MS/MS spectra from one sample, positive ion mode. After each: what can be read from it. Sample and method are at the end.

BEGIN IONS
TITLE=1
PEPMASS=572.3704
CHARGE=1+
86.097 29 C5H12N+
104.107 95 C5H14NO+
125.000 11 C2H6O4P+
184.073 100 C5H15NO4P+
554.360 6 C30H53NO6P+ (H2O lost)
572.370 8 C30H55NO7P+ (precursor)
END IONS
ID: lysophosphatidylcholine; LPC 22:4; C30H54NO7P; [M+H]+. Double-bond position and branching are not determined. It comes off at 6.1 min.

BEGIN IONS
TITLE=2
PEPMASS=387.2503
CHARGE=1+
81.070 2 C6H9+
95.086 2
105.070 12 C8H9+
107.086 2
119.086 2
131.086 2
133.101 1
305.143 4
323.153 5
327.194 2
327.229 55 C20H32NaO2+ (C2H4O2 lost)
387.251 100 C22H36NaO4+ (precursor)
END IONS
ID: C22H36NaO4+; most likely C22H36O4 as [M+Na]+. No structure assigned. It comes off at 5.7 min.

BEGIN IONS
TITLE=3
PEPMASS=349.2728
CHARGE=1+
79.055 30 C6H7+
81.071 24 C6H9+
91.055 14 C7H7+
93.070 22 C7H9+
105.070 15 C8H9+
107.050 16 C7H7O+
107.086 21 C8H11+
117.070 13 C9H9+
129.070 14 C10H9+
131.086 17 C10H11+
145.102 22 C11H13+
191.143 25 C13H19O+ (C9H18O2 lost)
303.269 20 C21H35O+ (CH2O2 lost)
331.263 100 C22H35O2+ (H2O lost)
END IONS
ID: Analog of 8-[3-oxo-2-[(E)-pent-2-enyl]cyclopenten-1-yl]octanoic acid (CCC=CCC1=C(CCCCCCCC(=O)O)CCC1=O); mass difference +56.0626, +C4H8. 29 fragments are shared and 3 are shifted. That gives C22H36O3 ([M+H]+). The link is tentative. It comes off at 5.9 min.

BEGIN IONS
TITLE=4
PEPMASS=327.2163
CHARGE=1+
81.070 65 C6H9+
87.044 100 C4H7O2+
91.055 36 C7H7+
99.081 88 C6H11O+
105.070 48 C8H9+
115.039 41 C5H7O3+
119.086 47 C9H11+
131.085 90 C10H11+ (C8H20O5 lost)
141.054 56 C7H9O3+ (C11H22O2 lost)
147.117 75 C11H15+ (C7H16O5 lost)
227.179 38 C17H23+ (CH8O5 lost)
245.189 39 C17H25O+ (CH6O4 lost)
263.200 45 C17H27O2+ (CH2O2 + H2O lost)
291.195 59
END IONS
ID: Best ion formula, uncertain: C18H31O5+. It comes off at 5.8 min.

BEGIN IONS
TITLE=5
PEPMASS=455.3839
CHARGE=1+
81.070 2 C6H9+
83.086 1
88.076 4 C4H10NO+
95.086 3 C7H11+
109.101 1
112.076 5 C6H10NO+
114.055 1
116.071 41 C5H10NO2+
158.081 15 C7H12NO3+
332.294 1
378.300 7 C23H40NO3+ (C3H11NO lost)
396.311 23 C23H42NO4+ (C3H9N lost)
455.384 100 C26H51N2O4+ (precursor)
END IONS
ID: Composition C26H51N2O4+; not identified further. Class: Carboxylic acids and derivatives. It comes off at 4.7 min.

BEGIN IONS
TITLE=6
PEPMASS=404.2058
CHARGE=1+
83.050 3
93.070 10 C7H9+
105.070 100 C8H9+
111.044 3
119.049 3
121.065 40 C8H9O+
129.055 4 C6H9O3+
147.065 6 C6H11O4+
END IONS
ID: C22H30NO6+; most likely C22H26O6 as [M+NH4]+. No structure assigned. It comes off at 5.0 min.
Possible structures for C22H26O6 [M+NH4]+ (probability): Cc1ccc(C2OC3COC(c4ccc(C)cc4)OC3C(C(O)CO)O2)cc1 47%; Cc1ccc(C2OCC(C(O)C(O)C3COC(c4ccc(C)cc4)O3)O2)cc1 9%; Cc1ccccc1C1OC2COC(c3ccccc3C)OC2C(C(O)CO)O1 4%; Cc1ccc(C2OCC(C3OC(c4ccc(C)cc4)OC3C(O)CO)O2)cc1 3%; other 37%

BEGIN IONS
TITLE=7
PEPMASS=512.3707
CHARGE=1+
86.097 10 C5H12N+
104.107 100 C5H14NO+
125.000 6 C2H6O4P+
184.073 11 C5H15NO4P+
512.371 13 C25H55NO7P+ (precursor)
END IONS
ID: Composition C25H55NO7P+; not identified further. It comes off at 5.7 min.

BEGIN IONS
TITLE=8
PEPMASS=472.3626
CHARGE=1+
83.061 4
84.081 5 C5H10N+
86.097 12
98.976 13
124.991 16
130.087 4 C6H12NO2+
143.002 18
144.005 5
144.102 4 C7H14NO2+
185.012 9
236.149 18 C10H22NO5+
426.129 7
444.142 7
472.362 100 C26H50NO6+ (precursor)
END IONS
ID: Level 3: LDGTS 16:1 | C26H49NO6 | [M+H]+. It comes off at 4.9 min.

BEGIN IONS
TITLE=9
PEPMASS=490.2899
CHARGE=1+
86.097 13 C5H12N+
104.107 100 C5H14NO+
146.981 12 C2H5NaO4P+
285.242 7 C17H33O3+
431.217 45 C19H37NaO7P+ (C3H9N lost)
490.292 8 C22H46NNaO7P+ (precursor)
END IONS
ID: [M+Na]+ of LPC 14:0, C22H46NO7P; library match, given at the level the spectrum supports. Branching and the place of the chain on the backbone are not determined. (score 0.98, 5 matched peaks). It comes off at 5.2 min.

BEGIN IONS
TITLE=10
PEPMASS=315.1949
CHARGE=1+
81.070 51 C6H9+
91.055 46 C7H7+
105.070 45 C8H9+
117.070 65 C9H9+ (C11H18O3 lost)
129.070 63 C10H9+ (C10H18O3 lost)
131.086 51 C10H11+ (C10H16O3 lost)
143.086 100 C11H11+ (C9H16O3 lost)
157.101 69 C12H13+ (C8H14O3 lost)
185.096 77 C13H13O+ (C7H14O2 lost)
201.127 54 C14H17O+ (C6H10O2 lost)
203.106 76 C13H15O2+ (C7H12O lost)
279.174 43 C20H23O+ (2 H2O lost)
297.185 73 C20H25O2+ (H2O lost)
315.195 72 C20H27O3+ (precursor)
END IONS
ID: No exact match. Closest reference: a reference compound, CCCCC=CC=CC1=C(C=CCCCCC(=O)O)CCC1=O ([M+H]+ 317.2111), shifted by -2.0157 (-H2). 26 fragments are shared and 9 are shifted. Formula C20H26O3, [M+H]+. Treat the relationship as a lead only. It comes off at 6.3 min.

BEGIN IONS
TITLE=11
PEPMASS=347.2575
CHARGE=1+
81.071 33 C6H9+
95.086 54 C7H11+
107.086 41 C8H11+
109.101 75 C8H13+
121.101 40 C9H13+
123.117 30 C9H15+
135.117 31 C10H15+
149.132 100 C11H17+ (C11H18O3 lost)
161.132 36 C12H17+ (C10H18O3 lost)
163.148 41 C12H19+ (C10H16O3 lost)
203.179 33 C15H23+ (C7H12O3 lost)
259.242 55 C19H31+ (C3H4O3 lost)
269.226 52 C20H29+ (C2H6O3 lost)
287.236 69 C20H31O+ (C2H4O2 lost)
END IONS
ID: Composition C22H35O3+; not identified further. It comes off at 6.3 min.

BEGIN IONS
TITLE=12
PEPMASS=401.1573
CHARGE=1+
91.055 5 C7H7+
93.070 5 C7H9+
105.070 17 C8H9+
109.065 7 C7H9O+
111.044 4 C6H7O2+
119.049 100 C8H7O+
119.086 3
129.055 5 C6H9O3+
131.085 4
133.101 3
265.107 5 C14H17O5+ (C8H8O2 lost)
338.883 3
342.241 3
394.027 3
END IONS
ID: C22H25O7+; most likely C22H24O7 as [M+H]+. No structure assigned. It comes off at 4.5 min.

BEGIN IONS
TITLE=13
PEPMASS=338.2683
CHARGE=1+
81.070 100 C6H9+
93.070 27 C7H9+
95.086 49 C7H11+
105.070 31 C8H9+
107.086 41 C8H11+
109.101 61 C8H13+
119.086 25 C9H11+
121.101 33 C9H13+
123.117 36 C9H15+
127.112 28 C8H15O+
133.101 25 C10H13+
145.101 60 C11H13+ (C9H23NO3 lost)
157.101 39 C12H13+ (C8H23NO3 lost)
159.117 35 C12H15+ (C8H21NO3 lost)
END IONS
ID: C20H36NO3+; most likely C20H32O3 as [M+NH4]+. No structure assigned. It comes off at 5.5 min.

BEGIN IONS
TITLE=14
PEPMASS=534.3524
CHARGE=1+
86.097 13 C5H12N+
104.107 100 C5H14NO+
140.068 2
431.252 4
475.279 57 C22H45NaO7P+ (C3H9N lost)
534.354 5 C25H54NNaO7P+ (precursor)
END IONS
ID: C25H54NNaO7P+; most likely C25H54NO7P as [M+Na]+. No structure assigned. Class: Glycerophospholipids. It comes off at 5.7 min.
Possible structures for C25H54NO7P [M+Na]+ (probability): 1-O-(2-methoxyhexadecyl)-glycerol-3-phosphocholine, CCCCCCCCCCCCCCC(COCC(O)COP(=O)([O-])OCC[N+](C)(C)C)OC 30%; CCCCCCCCCCCCCCCC(C)(O)OCC(O)COP(=O)([O-])OCC[N+](C)(C)C 6%; CCCCCCCCCCCCCCC(O)COCC(COP(=O)([O-])OCC[N+](C)(C)C)OC 6%; other 58%

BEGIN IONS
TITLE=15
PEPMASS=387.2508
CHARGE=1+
81.070 7 C6H9+
95.050 4 C6H7O+
95.086 6 C7H11+
105.070 22 C8H9+
107.049 4
129.070 6 C10H9+
131.086 6 C10H11+
143.085 5 C11H11+
145.101 6 C11H13+
147.117 5 C11H15+
157.101 8 C12H13+
254.268 6
327.229 100 C20H32NaO2+ (C2H4O2 lost)
387.251 100 C22H36NaO4+ (precursor)
END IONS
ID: C22H36NaO4+; most likely C22H36O4 as [M+Na]+. No structure assigned. It comes off at 6.2 min.

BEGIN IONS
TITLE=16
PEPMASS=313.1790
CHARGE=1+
79.055 46 C6H7+
93.070 29 C7H9+
129.070 32 C10H9+ (C10H16O3 lost)
131.085 28 C10H11+ (C10H14O3 lost)
143.085 29 C11H11+ (C9H14O3 lost)
145.101 26
155.085 36 C12H11+ (C8H14O3 lost)
157.101 26 C12H13+ (C8H12O3 lost)
183.117 32 C14H15+ (C6H10O3 lost)
211.111 26 C15H15O+ (C5H10O2 lost)
253.158 26
277.158 27 C20H21O+ (2 H2O lost)
295.169 59 C20H23O2+ (H2O lost)
313.179 100 C20H25O3+ (precursor)
END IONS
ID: Level 3: related to the [M+H]+ ion of 15-deoxy-PGJ2, CCCCCC=CC=C1C(=O)C=CC1CC=CCCCC(=O)O, with -H4 (-4.0313 Da). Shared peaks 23, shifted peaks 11. Formula C20H24O3, [M+H]+. The scaffold is a hypothesis. It comes off at 5.3 min.

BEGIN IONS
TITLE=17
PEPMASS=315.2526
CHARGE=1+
81.070 61 C6H9+
83.086 29 C6H11+
87.045 41 C4H7O2+
93.070 37 C7H9+
95.086 72 C7H11+
97.102 27 C7H13+
109.101 34 C8H13+
121.101 100 C9H13+ (C9H22O4 lost)
135.117 90 C10H15+ (C8H20O4 lost)
149.132 35 C11H17+ (C7H18O4 lost)
233.226 83 C17H29+ (CH6O4 lost)
251.237 31 C17H31O+ (CH2O2 + H2O lost)
269.247 50 C17H33O2+ (CH2O2 lost)
297.242 61
END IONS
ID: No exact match. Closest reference: Avocadene 2-acetate, C=CCCCCCCCCCCCC(O)CC(CO)OC(C)=O ([M+H]+ 329.2686), shifted by -14.0157 (-CH2). 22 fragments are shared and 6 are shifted. Ion C18H35O4+, neutral C18H34O4. Most simply one CH2 fewer (demethylated form or lower homolog), position undetermined. The scaffold is a hypothesis. It comes off at 6.1 min.

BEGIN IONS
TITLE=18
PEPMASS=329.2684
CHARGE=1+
79.055 40 C6H7+
81.070 92 C6H9+
83.086 43 C6H11+
95.086 55 C7H11+
97.102 55 C7H13+
107.086 47 C8H11+
121.101 100 C9H13+
135.117 88 C10H15+ (C9H22O4 lost)
137.133 31 C10H17+ (C9H20O4 lost)
149.133 36 C11H17+ (C8H20O4 lost)
219.211 72 C16H27+ (C3H10O4 lost)
237.222 54 C16H29O+ (C3H8O3 lost)
268.937 33
286.764 38
END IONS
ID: Composition C19H37O4+; not identified further. It comes off at 5.9 min.

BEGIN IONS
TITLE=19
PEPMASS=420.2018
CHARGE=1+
83.050 3
91.055 3
93.070 2
105.070 3
109.065 2
111.044 3
119.049 100 C8H7O+
129.055 8 C6H9O3+
137.060 9 C8H9O2+
147.065 11 C6H11O4+
265.107 20 C14H17O5+ (C8H13NO2 lost)
283.117 6 C14H19O6+ (C8H11NO lost)
END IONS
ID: C22H30NO7+; most likely C22H26O7 as [M+NH4]+. No structure assigned. It comes off at 4.9 min.

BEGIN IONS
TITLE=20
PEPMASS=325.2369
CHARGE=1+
79.055 8 C6H7+
81.070 14 C6H9+
93.070 9 C7H9+
95.086 13 C7H11+
99.081 8 C6H11O+
107.086 7 C8H11+
109.065 16 C7H9O+
165.127 66 C11H17O+ (C8H16O3 lost)
177.128 8 C12H17O+ (C7H16O3 lost)
181.159 16 C12H21O+ (C7H12O3 lost)
261.221 26 C18H29O+ (CH2O2 + H2O lost)
289.216 52 C19H29O2+ (2 H2O lost)
307.226 100 C19H31O3+ (H2O lost)
325.236 13 C19H33O4+ (precursor)
END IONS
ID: C19H33O4+; most likely C19H32O4 as [M+H]+. No structure assigned. It comes off at 5.9 min.

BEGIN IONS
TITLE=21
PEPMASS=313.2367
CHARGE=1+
81.070 71 C6H9+
87.045 55
91.055 18 C7H7+
93.070 21 C7H9+
95.086 100 C7H11+
107.086 19 C8H11+
109.101 54 C8H13+
119.086 35 C9H11+ (C9H22O4 lost)
121.101 29 C9H13+ (C9H20O4 lost)
123.117 19 C9H15+ (C9H18O4 lost)
133.101 28 C10H13+ (C8H20O4 lost)
135.117 24 C10H15+ (C8H18O4 lost)
149.132 18 C11H17+ (C7H16O4 lost)
231.210 39 C17H27+ (CH6O4 lost)
END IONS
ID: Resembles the [M+H]+ spectrum of Nephrosteranic acid (CCCCCCCCCCCC1OC(=O)C(C)C1C(=O)O, m/z 299.2217); the precursor differs by +CH2. (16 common, 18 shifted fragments) Formula C18H32O4, [M+H]+. The formula is firmer than the structure. It comes off at 5.6 min.

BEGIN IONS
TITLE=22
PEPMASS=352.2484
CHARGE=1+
79.055 21 C6H7+
81.070 23 C6H9+
91.055 29 C7H7+
93.070 30 C7H9+
95.086 84 C7H11+
105.070 100 C8H9+
107.086 17 C8H11+
117.070 28 C9H9+
123.080 27 C8H11O+
129.070 26 C10H9+
131.086 24 C10H11+
133.065 36 C9H9O+
151.075 99 C9H11O2+
157.101 20 C12H13+ (C8H21NO4 lost)
END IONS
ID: C20H34NO4+; most likely C20H30O4 as [M+NH4]+. No structure assigned. It comes off at 4.9 min.

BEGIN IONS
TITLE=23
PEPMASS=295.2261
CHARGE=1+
81.070 78 C6H9+
87.044 57 C4H7O2+
91.055 21 C7H7+
93.070 26 C7H9+
95.086 100 C7H11+
107.086 20 C8H11+ (C10H20O3 lost)
109.101 57 C8H13+ (C10H18O3 lost)
119.086 41 C9H11+ (C9H20O3 lost)
121.101 29 C9H13+ (C9H18O3 lost)
133.101 31 C10H13+ (C8H18O3 lost)
135.117 20 C10H15+ (C8H16O3 lost)
141.054 25 C7H9O3+ (C11H22 lost)
231.210 36
295.226 20 C18H31O3+ (precursor)
END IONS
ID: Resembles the [M+H-H2O]+ spectrum of FA 18:2 (m/z 263.2369); the precursor differs by +O2. 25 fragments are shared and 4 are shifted. That gives C18H31O3+. The formula is firmer than the structure. It comes off at 5.6 min.

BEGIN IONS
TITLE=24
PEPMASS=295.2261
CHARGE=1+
79.055 22 C6H7+
81.070 77 C6H9+
87.045 58 C4H7O2+
91.055 23 C7H7+
93.070 26 C7H9+
95.086 100 C7H11+
107.086 22 C8H11+ (C10H20O3 lost)
109.101 56 C8H13+ (C10H18O3 lost)
119.086 42 C9H11+ (C9H20O3 lost)
121.101 28 C9H13+ (C9H18O3 lost)
133.101 32 C10H13+ (C8H18O3 lost)
135.117 22 C10H15+ (C8H16O3 lost)
141.054 25 C7H9O3+ (C11H22 lost)
231.210 36
END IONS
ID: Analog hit: FA 18:2 | [M+H-H2O]+ | delta +31.9898 | +O2. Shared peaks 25, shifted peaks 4. That gives C18H31O3+. The link is tentative. It comes off at 6.3 min.

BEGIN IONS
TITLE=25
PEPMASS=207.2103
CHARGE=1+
79.055 4 C6H7+ (C9H20 lost)
81.070 57 C6H9+ (C9H18 lost)
83.086 7 C6H11+ (C9H16 lost)
93.071 5 C7H9+ (C8H18 lost)
95.086 100 C7H11+ (C8H16 lost)
97.102 5 C7H13+ (C8H14 lost)
109.101 45 C8H13+ (C7H14 lost)
115.964 20
123.117 16 C9H15+ (C6H12 lost)
137.133 7 C10H17+ (C5H10 lost)
147.044 11
175.039 11
193.050 9
207.212 6 C15H27+ (precursor)
END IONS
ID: Composition C15H27+; not identified further. It comes off at 5.8 min.

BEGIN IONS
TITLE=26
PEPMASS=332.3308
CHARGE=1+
91.055 42 C7H7+
95.086 1
193.883 1
195.969 1
240.268 27 C16H34N+ (C7H8 lost)
332.331 100 C23H42N+ (precursor)
END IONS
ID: Composition C23H42N+; not identified further. It comes off at 5.5 min.

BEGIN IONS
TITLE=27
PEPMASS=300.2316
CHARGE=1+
81.070 15 C6H9+
105.070 40 C8H9+ (C12H21NO lost)
109.101 16 C8H13+ (C12H17NO lost)
119.086 19 C9H11+ (C11H19NO lost)
131.086 29 C10H11+ (C10H19NO lost)
133.101 14 C10H13+ (C10H17NO lost)
145.101 28 C11H13+ (C9H17NO lost)
148.076 43 C9H10NO+ (C11H20 lost)
159.117 18 C12H15+ (C8H15NO lost)
187.148 15 C14H19+ (C6H11NO lost)
190.122 17 C12H16NO+ (C8H14 lost)
232.169 17 C15H22NO+ (C5H8 lost)
243.211 14 C18H27+ (C2H3NO lost)
300.232 100 C20H30NO+ (precursor)
END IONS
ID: Best ion formula, uncertain: C20H30NO+. It comes off at 6.4 min.

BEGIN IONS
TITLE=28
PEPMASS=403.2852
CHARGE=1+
81.070 31 C6H9+
95.049 24 C6H7O+
95.086 41 C7H11+
109.101 38 C8H13+
123.044 90 C7H7O2+
125.024 27 C6H5O3+
141.054 100 C7H9O3+
155.070 28 C8H11O3+
179.070 82 C10H11O3+
193.086 61 C11H13O3+
235.132 39 C14H19O3+ (C11H20O lost)
249.148 25
303.194 28
403.288 39 C25H39O4+ (precursor)
END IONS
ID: Composition C25H39O4+; not identified further. It comes off at 6.1 min.

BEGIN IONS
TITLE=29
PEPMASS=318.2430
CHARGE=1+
93.071 18 C7H9+
95.086 42 C7H11+
105.071 18 C8H9+
109.101 19 C8H13+
113.060 27 C6H9O2+
145.101 38 C11H13+ (C9H19NO2 lost)
162.091 22 C10H12NO+ (C10H20O lost)
176.108 17 C11H14NO+ (C9H18O lost)
188.107 28 C12H14NO+ (C8H18O lost)
206.117 23 C12H16NO2+ (C8H16 lost)
208.134 21 C12H18NO2+ (C8H14 lost)
244.170 27 C16H22NO+ (C4H10O lost)
300.232 55 C20H30NO+ (H2O lost)
318.243 100 C20H32NO2+ (precursor)
END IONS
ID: C20H32NO2+; most likely C20H31NO2 as [M+H]+. No structure assigned. It comes off at 5.2 min.
Possible structures for C20H31NO2 [M+H]+ (probability): CC(C)=CCCC(C)C1C2=C(C(=O)NC2)C2CC2C(C)CC1O 10%; other 90%

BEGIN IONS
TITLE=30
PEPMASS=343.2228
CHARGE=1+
86.097 100 C5H12N+
118.086 4 C5H12NO2+
132.102 41 C6H14NO2+
184.133 13 C10H18NO2+ (C7H13NO3 lost)
343.225 11 C17H31N2O5+ (precursor)
END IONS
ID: C17H31N2O5+; most likely C17H30N2O5 as [M+H]+. No structure assigned. It comes off at 4.9 min.
Possible structures for C17H30N2O5 [M+H]+ (probability): CC(C)CC(=O)C(=O)NC(CC(C)C)C(=O)NC(C(=O)O)C(C)C (in silico) 7%; CCC(C)C(=O)C(=O)NC(CC(C)C)C(=O)NC(C(=O)O)C(C)C (in silico) 3%; other 90%

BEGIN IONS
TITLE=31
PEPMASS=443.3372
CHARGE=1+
98.097 4 C6H12N+
114.103 11 C5H12N3+
131.086 5 C10H11+
143.085 3
171.117 3
214.123 3
256.145 4
273.171 4 C15H21N4O+ (C11H22O lost)
285.172 3
349.263 5 C24H33N2+ (C2H10N2O2 lost)
351.278 9
352.263 16 C24H34NO+ (C2H9N3O lost)
394.284 15 C25H36N3O+ (CH7NO lost)
411.311 100 C25H39N4O+ (CH4O lost)
END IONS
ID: Composition C26H43N4O2+; not identified further. It comes off at 4.7 min.

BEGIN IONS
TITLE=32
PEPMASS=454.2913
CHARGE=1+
86.097 21 C5H12N+
104.107 84 C5H14NO+
125.000 8 C2H6O4P+
125.045 3
184.073 100 C5H15NO4P+
261.915 3
436.282 12 C21H43NO6P+ (H2O lost)
454.296 21 C21H45NO7P+ (precursor)
END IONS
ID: Fragments are those of a lysophosphatidylcholine. Mass fits LPC 13:0, C21H44NO7P, as [M+H]+. The spectrum gives chain length, not branching or attachment site. It comes off at 4.9 min.

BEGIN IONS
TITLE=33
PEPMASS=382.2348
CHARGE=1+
81.070 1 C6H9+
93.070 1 C7H9+
105.070 1 C8H9+
119.085 1 C9H11+
133.102 1 C10H13+
176.107 1
244.169 1 C16H22NO+ (C6H11NaO2 lost)
322.214 38 C20H29NNaO+ (C2H4O2 lost)
341.209 10 C20H30NaO3+ (C2H3N lost)
382.235 100 C22H33NNaO3+ (precursor)
END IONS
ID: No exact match. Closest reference: 6-acetyloxy-7-ethenyl-1,4a,7-trimethyl-3,4,4b,5,6,8,10,10a-octahydro-2H-phenanthrene-1-carboxylic acid, C=CC1(C)CC2=CCC3C(C)(C(=O)O)CCCC3(C)C2CC1OC(C)=O ([M+Na]+ 383.2193), shifted by -0.9840 (+HN -O). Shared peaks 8, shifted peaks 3. Likely C22H33NO3, observed as [M+Na]+. The formula is firmer than the structure. It comes off at 6.5 min.

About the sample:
Organism or sample type: Stachytarpheta cayennensis
Instrument: Q Exactive
Material: plant
Extract: methanol-water (4:1)
Latitude and longitude as deposited: 21.64 N, 158.07 W
Method: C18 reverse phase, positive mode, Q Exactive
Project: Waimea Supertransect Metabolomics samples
